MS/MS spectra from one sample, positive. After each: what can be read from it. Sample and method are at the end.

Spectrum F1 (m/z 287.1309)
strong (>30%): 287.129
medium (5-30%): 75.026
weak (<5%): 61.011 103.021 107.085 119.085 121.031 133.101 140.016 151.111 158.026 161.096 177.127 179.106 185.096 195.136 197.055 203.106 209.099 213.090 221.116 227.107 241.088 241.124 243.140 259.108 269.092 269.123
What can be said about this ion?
Formula only (level 4): ion C14H23O4S+; adduct uncertain. Retention 2.4 min.
Peak formulas, by exact mass: 287.129 = C14H23O4S+ (precursor) | 243.140 = C13H23O2S+ (loss of CO2) | 241.124 = C13H21O2S+ (loss of CH2O2) | 241.088 = C12H17O3S+ (loss of C2H6O) | 221.116 = C13H17O3+ (loss of CH6OS) | 209.099 = C12H17OS+ (loss of C2H6O3) | 203.106 = C13H15O2+ (loss of CH8O2S) | 195.136 = C12H19O2+ (loss of C2H4O2S) | 179.106 = C11H15O2+ | 177.127 = C12H17O+ | 161.096 = C11H13O+ | 151.111 = C10H15O+ | 133.101 = C10H13+ | 121.031 = C4H9O2S+ | 119.085 = C9H11+ | 107.085 = C8H11+ | 103.021 = C4H7OS+ | 75.026 = C3H7S+ | 61.011 = C2H5S+

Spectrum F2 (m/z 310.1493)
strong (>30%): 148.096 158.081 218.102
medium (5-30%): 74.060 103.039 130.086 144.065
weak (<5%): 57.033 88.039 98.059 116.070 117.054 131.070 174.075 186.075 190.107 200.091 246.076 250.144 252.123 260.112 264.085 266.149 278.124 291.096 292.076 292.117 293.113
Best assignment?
C12H24NO8+; most likely C12H23NO8 as [M+H]+. No structure assigned. Retention 1.0 min.
Peak formulas, by exact mass: 218.102 = C9H16NO5+ (loss of C3H8O3) | 158.081 = C7H12NO3+ | 148.096 = C6H14NO3+ | 144.065 = C6H10NO3+ | 130.086 = C6H12NO2+ | 103.039 = C4H7O3+ | 74.060 = C3H8NO+
Candidates for C12H23NO8 [M+H]+, with the chance of each: COC1OC(CC2(CO)NCC(O)C2O)C(O)C(O)C1O, p=7% | COC1OC(CN2CC(O)C(O)C2CO)C(O)C(O)C1O, p=5% | not listed, p=88%

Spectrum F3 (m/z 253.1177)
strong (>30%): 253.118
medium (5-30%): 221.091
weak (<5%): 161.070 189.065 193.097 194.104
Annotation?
C12H17N2O4+; most likely C12H16N2O4 as [M+H]+. No structure assigned. Class: Benzene and substituted derivatives. Retention 5.2 min.
Peak formulas, by exact mass: 253.118 = C12H17N2O4+ (precursor) | 221.091 = C11H13N2O3+ (loss of CH4O) | 194.104 = C10H14N2O2+• | 193.097 = C10H13N2O2+ (loss of C2H4O2) | 189.065 = C10H9N2O2+ (loss of C2H8O2) | 161.070 = C9H9N2O+ (loss of C3H8O3)
Candidates for C12H16N2O4 [M+H]+, with the chance of each: COC(=O)Nc1cc(C)c(NC(=O)OC)cc1C (in silico), p=11% | methyl 3-[5-(3-methoxy-3-oxopropyl)pyrazin-2-yl]propanoate, COC(=O)CCc1cnc(CCC(=O)OC)cn1, p=7% | COC(=O)CCc1cnc(CCC(=O)OC)nc1, p=3% | not listed, p=79%

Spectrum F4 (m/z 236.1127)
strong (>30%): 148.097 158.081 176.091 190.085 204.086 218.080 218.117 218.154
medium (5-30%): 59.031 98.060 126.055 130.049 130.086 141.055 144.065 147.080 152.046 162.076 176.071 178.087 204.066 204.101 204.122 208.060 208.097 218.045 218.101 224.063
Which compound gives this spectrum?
The ion is C9H18NO6+. This ion alone may not settle the call. Retention 0.9 min.
Peak formulas, by exact mass: 218.101 = C9H16NO5+ (loss of H2O) | 204.086 = C8H14NO5+ (loss of CH4O) | 176.091 = C7H14NO4+ (loss of C2H4O2) | 162.076 = C6H12NO4+ (loss of C3H6O2) | 158.081 = C7H12NO3+ (loss of C2H6O3) | 152.046 = C8H8O3+• | 148.097 = C6H14NO3+ (loss of C3H4O3) | 144.065 = C6H10NO3+ (loss of C3H8O3) | 141.055 = C7H9O3+ (loss of C2H9NO3) | 130.086 = C6H12NO2+ | 130.049 = C5H8NO3+ | 126.055 = C6H8NO2+ | 98.060 = C5H8NO+

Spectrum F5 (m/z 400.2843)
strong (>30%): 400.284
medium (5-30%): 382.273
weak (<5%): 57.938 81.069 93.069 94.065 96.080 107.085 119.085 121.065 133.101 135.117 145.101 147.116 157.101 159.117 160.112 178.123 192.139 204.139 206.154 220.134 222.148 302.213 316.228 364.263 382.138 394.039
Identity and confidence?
The ion is C25H38NO3+. Retention 3.7 min.
Peak formulas, by exact mass: 400.284 = C25H38NO3+ (precursor) | 382.273 = C25H36NO2+ (loss of H2O) | 364.263 = C25H34NO+ (loss of 2 H2O) | 222.148 = C13H20NO2+ | 178.123 = C11H16NO+ | 160.112 = C11H14N+ | 159.117 = C12H15+ | 157.101 = C12H13+ | 145.101 = C11H13+ | 135.117 = C10H15+ | 133.101 = C10H13+ | 119.085 = C9H11+ | 107.085 = C8H11+ | 96.080 = C6H10N+ | 94.065 = C6H8N+ | 93.069 = C7H9+ | 81.069 = C6H9+

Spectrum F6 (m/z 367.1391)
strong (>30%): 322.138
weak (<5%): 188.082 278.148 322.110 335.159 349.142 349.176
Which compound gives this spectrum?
Unknown. Retention 3.8 min.

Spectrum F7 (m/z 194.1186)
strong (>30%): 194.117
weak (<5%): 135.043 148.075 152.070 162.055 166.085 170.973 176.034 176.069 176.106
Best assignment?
Unknown. Retention 1.6 min.

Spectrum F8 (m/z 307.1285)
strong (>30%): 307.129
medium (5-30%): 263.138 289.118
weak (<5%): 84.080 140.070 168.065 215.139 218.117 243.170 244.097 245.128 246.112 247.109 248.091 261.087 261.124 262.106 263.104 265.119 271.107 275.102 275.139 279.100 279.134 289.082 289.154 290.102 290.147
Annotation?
The ion is C15H19N2O5+. Retention 2.3 min.
Peak formulas, by exact mass: 307.129 = C15H19N2O5+ (precursor) | 289.118 = C15H17N2O4+ (loss of H2O) | 275.102 = C14H15N2O4+ (loss of CH4O) | 271.107 = C15H15N2O3+ (loss of 2 H2O) | 263.138 = C14H19N2O3+ (loss of CO2) | 262.106 = C14H16NO4+ (loss of CH3NO) | 248.091 = C13H14NO4+ (loss of C2H5NO) | 246.112 = C14H16NO3+ (loss of CH3NO2) | 245.128 = C14H17N2O2+ (loss of CH2O3) | 244.097 = C14H14NO3+ (loss of CH5NO2) | 218.117 = C13H16NO2+ (loss of C2H3NO3) | 168.065 = C8H10NO3+ | 140.070 = C7H10NO2+ | 84.080 = C5H10N+

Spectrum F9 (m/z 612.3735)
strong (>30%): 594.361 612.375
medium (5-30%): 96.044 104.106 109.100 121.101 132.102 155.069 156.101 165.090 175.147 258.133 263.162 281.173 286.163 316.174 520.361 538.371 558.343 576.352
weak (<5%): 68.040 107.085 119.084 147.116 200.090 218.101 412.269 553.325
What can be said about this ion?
Formula only (level 4): ion C32H54NO10+; adduct uncertain. Retention 6.0 min.
Peak formulas, by exact mass: 612.375 = C32H54NO10+ (precursor) | 594.361 = C32H52NO9+ (loss of H2O) | 576.352 = C32H50NO8+ (loss of 2 H2O) | 538.371 = C30H52NO7+ (loss of C2H2O3) | 520.361 = C30H50NO6+ (loss of C2H4O4) | 412.269 = C22H38NO6+ | 316.174 = C15H26NO6+ | 286.163 = C14H24NO5+ | 281.173 = C16H25O4+ | 258.133 = C12H20NO5+ | 218.101 = C9H16NO5+ | 200.090 = C9H14NO4+ | 175.147 = C13H19+ | 165.090 = C10H13O2+ | 156.101 = C8H14NO2+ | 155.069 = C8H11O3+ | 147.116 = C11H15+ | 132.102 = C6H14NO2+ | 121.101 = C9H13+ | 119.084 = C9H11+ | 109.100 = C8H13+ | 107.085 = C8H11+ | 104.106 = C5H14NO+ | 96.044 = C5H6NO+

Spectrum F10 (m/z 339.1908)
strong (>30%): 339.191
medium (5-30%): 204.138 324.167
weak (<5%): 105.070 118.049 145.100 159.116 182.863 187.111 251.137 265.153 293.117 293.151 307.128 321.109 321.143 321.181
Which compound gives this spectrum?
Formula only (level 4): C17H26N2O5, [M+H]+. Retention 3.3 min.
Peak formulas, by exact mass: 339.191 = C17H27N2O5+ (precursor) | 324.167 = C16H24N2O5+• | 265.153 = C14H21N2O3+ (loss of C3H6O2) | 251.137 = C13H19N2O3+ (loss of C4H8O2) | 204.138 = C13H18NO+ | 187.111 = C13H15O+ | 159.116 = C12H15+ | 145.100 = C11H13+ | 118.049 = C4H8NO3+ | 105.070 = C8H9+

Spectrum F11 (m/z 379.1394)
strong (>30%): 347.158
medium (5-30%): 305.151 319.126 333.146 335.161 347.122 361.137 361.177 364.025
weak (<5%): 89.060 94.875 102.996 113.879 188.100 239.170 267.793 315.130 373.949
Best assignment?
No annotation. Retention 3.8 min.

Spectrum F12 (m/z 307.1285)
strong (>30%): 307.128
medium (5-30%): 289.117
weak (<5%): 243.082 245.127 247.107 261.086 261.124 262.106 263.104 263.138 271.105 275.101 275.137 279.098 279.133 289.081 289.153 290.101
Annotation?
The ion is C15H19N2O5+. Retention 1.7 min.
Peak formulas, by exact mass: 307.128 = C15H19N2O5+ (precursor) | 290.101 = C15H16NO5+ (loss of NH3) | 289.117 = C15H17N2O4+ (loss of H2O) | 279.133 = C14H19N2O4+ (loss of CO) | 275.101 = C14H15N2O4+ (loss of CH4O) | 263.138 = C14H19N2O3+ (loss of CO2) | 262.106 = C14H16NO4+ (loss of CH3NO) | 261.086 = C13H13N2O4+ (loss of C2H6O) | 247.107 = C13H15N2O3+ (loss of C2H4O2) | 245.127 = C14H17N2O2+ (loss of CH2O3)

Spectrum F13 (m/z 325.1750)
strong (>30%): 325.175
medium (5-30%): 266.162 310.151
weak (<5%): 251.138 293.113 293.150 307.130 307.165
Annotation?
C16H25N2O5+; most likely C16H24N2O5 as [M+H]+. No structure assigned. Retention 3.2 min.
Peak formulas, by exact mass: 325.175 = C16H25N2O5+ (precursor) | 310.151 = C15H22N2O5+• | 307.165 = C16H23N2O4+ (loss of H2O) | 266.162 = C14H22N2O3+• | 251.138 = C13H19N2O3+ (loss of C3H6O2)
Candidates for C16H24N2O5 [M+H]+, with the chance of each: COC1=C(NC2=CCCCC2)CC(O)(CO)CC1=NCC(=O)O (in silico), p=15% | not listed, p=85%

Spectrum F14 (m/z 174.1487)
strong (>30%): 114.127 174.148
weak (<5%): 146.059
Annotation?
C9H20NO2+; most likely C9H19NO2 as [M+H]+. No structure assigned. Class: Carboxylic acids and derivatives. Retention 3.1 min.
Peak formulas, by exact mass: 174.148 = C9H20NO2+ (precursor) | 114.127 = C7H16N+ (loss of C2H4O2)
Candidates for C9H19NO2 [M+H]+, with the chance of each: 3-(hexylamino)propanoic acid, CCCCCCNCCC(=O)O, p=9% | Imagabalin, CCCC(C)CC(N)CC(=O)O, p=7% | not listed, p=84%

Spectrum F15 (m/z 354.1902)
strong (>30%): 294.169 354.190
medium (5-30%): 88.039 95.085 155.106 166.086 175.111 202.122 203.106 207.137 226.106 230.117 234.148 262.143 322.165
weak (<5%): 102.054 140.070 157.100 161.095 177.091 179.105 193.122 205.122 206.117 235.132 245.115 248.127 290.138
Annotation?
C18H28NO6+; most likely C18H27NO6 as [M+H]+. No structure assigned. Retention 5.0 min.
Peak formulas, by exact mass: 354.190 = C18H28NO6+ (precursor) | 294.169 = C16H24NO4+ (loss of C2H4O2) | 290.138 = C16H20NO4+ (loss of C2H8O2) | 262.143 = C15H20NO3+ (loss of C3H8O3) | 235.132 = C14H19O3+ | 234.148 = C14H20NO2+ | 226.106 = C11H16NO4+ | 207.137 = C13H19O2+ | 205.122 = C13H17O2+ | 203.106 = C13H15O2+ | 202.122 = C13H16NO+ | 175.111 = C12H15O+ | 166.086 = C9H12NO2+ | 161.095 = C11H13O+ | 155.106 = C9H15O2+ | 140.070 = C7H10NO2+ | 95.085 = C7H11+ | 88.039 = C3H6NO2+
Candidates for C18H27NO6 [M+H]+, with the chance of each: COC(=O)CC1C(C(C)=CC=CC(C)C(=O)OC)CNC1C(=O)OC (in silico), p=14% | not listed, p=86%

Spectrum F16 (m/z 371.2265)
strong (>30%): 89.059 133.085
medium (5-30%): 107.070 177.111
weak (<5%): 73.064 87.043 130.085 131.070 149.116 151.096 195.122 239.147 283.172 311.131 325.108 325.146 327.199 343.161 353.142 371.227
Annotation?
[M+H]+ of C16H34O9: Octaethylene glycol, OCCOCCOCCOCCOCCOCCOCCOCCO. Class: Organooxygen compounds. Retention 3.3 min.
Peak formulas, by exact mass: 371.227 = C16H35O9+ (precursor) | 177.111 = C8H17O4+ | 133.085 = C6H13O3+ | 107.070 = C4H11O3+ | 89.059 = C4H9O2+
Candidates for C16H34O9 [M+H]+, with the chance of each: Octaethylene glycol, OCCOCCOCCOCCOCCOCCOCCOCCO, p=92% | not listed, p=8%

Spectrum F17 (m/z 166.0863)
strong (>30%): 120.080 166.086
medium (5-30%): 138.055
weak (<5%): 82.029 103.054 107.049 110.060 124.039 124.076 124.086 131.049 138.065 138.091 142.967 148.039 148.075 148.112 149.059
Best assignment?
[M+H]+, C9H11NO2, NC(Cc1ccccc1)C(=O)O, Phenylalanine [level 2]. Compound class: Organic acids and derivatives / Carboxylic acids and derivatives. Retention 1.5 min.
Peak formulas, by exact mass: 166.086 = C9H12NO2+ (precursor) | 149.059 = C9H9O2+ (loss of NH3) | 131.049 = C9H7O+ (loss of H2O + NH3) | 120.080 = C8H10N+ (loss of CH2O2) | 107.049 = C7H7O+ (loss of C2H5NO) | 103.054 = C8H7+ (loss of CH5NO2)

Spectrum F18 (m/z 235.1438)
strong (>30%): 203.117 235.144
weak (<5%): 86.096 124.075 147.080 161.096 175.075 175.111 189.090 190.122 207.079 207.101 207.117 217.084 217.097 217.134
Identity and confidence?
The ion is C13H19N2O2+. Retention 3.2 min.
Peak formulas, by exact mass: 235.144 = C13H19N2O2+ (precursor) | 203.117 = C12H15N2O+ (loss of CH4O)

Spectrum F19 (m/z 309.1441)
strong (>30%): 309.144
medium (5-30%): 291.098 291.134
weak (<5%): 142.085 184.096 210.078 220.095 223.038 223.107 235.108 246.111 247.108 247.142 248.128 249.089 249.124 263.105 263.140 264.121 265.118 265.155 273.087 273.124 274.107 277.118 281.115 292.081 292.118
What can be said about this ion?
The ion is C15H21N2O5+. Retention 2.1 min.
Peak formulas, by exact mass: 309.144 = C15H21N2O5+ (precursor) | 292.118 = C15H18NO5+ (loss of NH3) | 291.134 = C15H19N2O4+ (loss of H2O) | 277.118 = C14H17N2O4+ (loss of CH4O) | 274.107 = C15H16NO4+ (loss of H2O + NH3) | 264.121 = C14H18NO4+ (loss of CH3NO) | 247.142 = C14H19N2O2+ (loss of CH2O3) | 246.111 = C14H16NO3+ (loss of CH5NO2) | 223.107 = C11H15N2O3+ (loss of C4H6O2) | 220.095 = C12H14NO3+ (loss of C3H7NO2) | 184.096 = C9H14NO3+ | 142.085 = C7H12NO2+

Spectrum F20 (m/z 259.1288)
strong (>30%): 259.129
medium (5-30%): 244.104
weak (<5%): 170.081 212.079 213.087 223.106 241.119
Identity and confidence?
C11H19N2O5+; most likely C11H18N2O5 as [M+H]+. No structure assigned. Class: Carboxylic acids and derivatives. Retention 0.6 min.
Peak formulas, by exact mass: 259.129 = C11H19N2O5+ (precursor) | 244.104 = C10H16N2O5+• | 223.106 = C11H15N2O3+ (loss of 2 H2O) | 170.081 = C8H12NO3+ (loss of C3H7NO2)
Candidates for C11H18N2O5 [M+H]+, with the chance of each: aplysiapalythine C, CN=C1CC(O)(CO)CC(NCC(=O)O)=C1OC, p=39% | not listed, p=61%

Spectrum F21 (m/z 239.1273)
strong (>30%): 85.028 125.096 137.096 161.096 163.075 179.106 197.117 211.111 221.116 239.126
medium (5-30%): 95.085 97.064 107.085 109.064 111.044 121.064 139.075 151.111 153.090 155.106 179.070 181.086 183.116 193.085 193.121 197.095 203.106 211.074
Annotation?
C13H19O4+; most likely C13H18O4 as [M+H]+. No structure assigned. Retention 5.6 min.
Peak formulas, by exact mass: 239.126 = C13H19O4+ (precursor) | 221.116 = C13H17O3+ (loss of H2O) | 203.106 = C13H15O2+ (loss of 2 H2O) | 197.117 = C11H17O3+ (loss of C2H2O) | 193.121 = C12H17O2+ (loss of CH2O2) | 193.085 = C11H13O3+ (loss of C2H6O) | 181.086 = C10H13O3+ (loss of C3H6O) | 179.106 = C11H15O2+ (loss of C2H4O2) | 179.070 = C10H11O3+ (loss of C3H8O) | 163.075 = C10H11O2+ (loss of C3H8O2) | 161.096 = C11H13O+ (loss of C2H6O3) | 155.106 = C9H15O2+ (loss of C4H4O2) | 153.090 = C9H13O2+ (loss of C4H6O2) | 151.111 = C10H15O+ (loss of C3H4O3) | 139.075 = C8H11O2+ | 137.096 = C9H13O+ | 125.096 = C8H13O+ | 121.064 = C8H9O+ | 111.044 = C6H7O2+ | 109.064 = C7H9O+ | 107.085 = C8H11+ | 97.064 = C6H9O+ | 95.085 = C7H11+ | 85.028 = C4H5O2+

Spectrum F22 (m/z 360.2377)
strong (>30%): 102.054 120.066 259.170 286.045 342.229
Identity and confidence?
C18H34NO6+; most likely C18H33NO6 as [M+H]+. No structure assigned. Retention 4.6 min.
Peak formulas, by exact mass: 120.066 = C4H10NO3+ | 102.054 = C4H8NO2+
Candidates for C18H33NO6 [M+H]+, with the chance of each: CC(O)C(NC(=O)CCCCCCCCCCCCC(=O)O)C(=O)O (in silico), p=10% | not listed, p=90%

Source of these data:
Source given for the study: environmental samples
Instrument: LTQ Orbitrap Elite
Study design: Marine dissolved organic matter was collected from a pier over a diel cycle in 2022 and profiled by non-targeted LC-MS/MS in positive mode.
Material: seawater dissolved organic matter
Extract: PPL solid-phase extraction
Setting: coastal pier, diel sampling
Method: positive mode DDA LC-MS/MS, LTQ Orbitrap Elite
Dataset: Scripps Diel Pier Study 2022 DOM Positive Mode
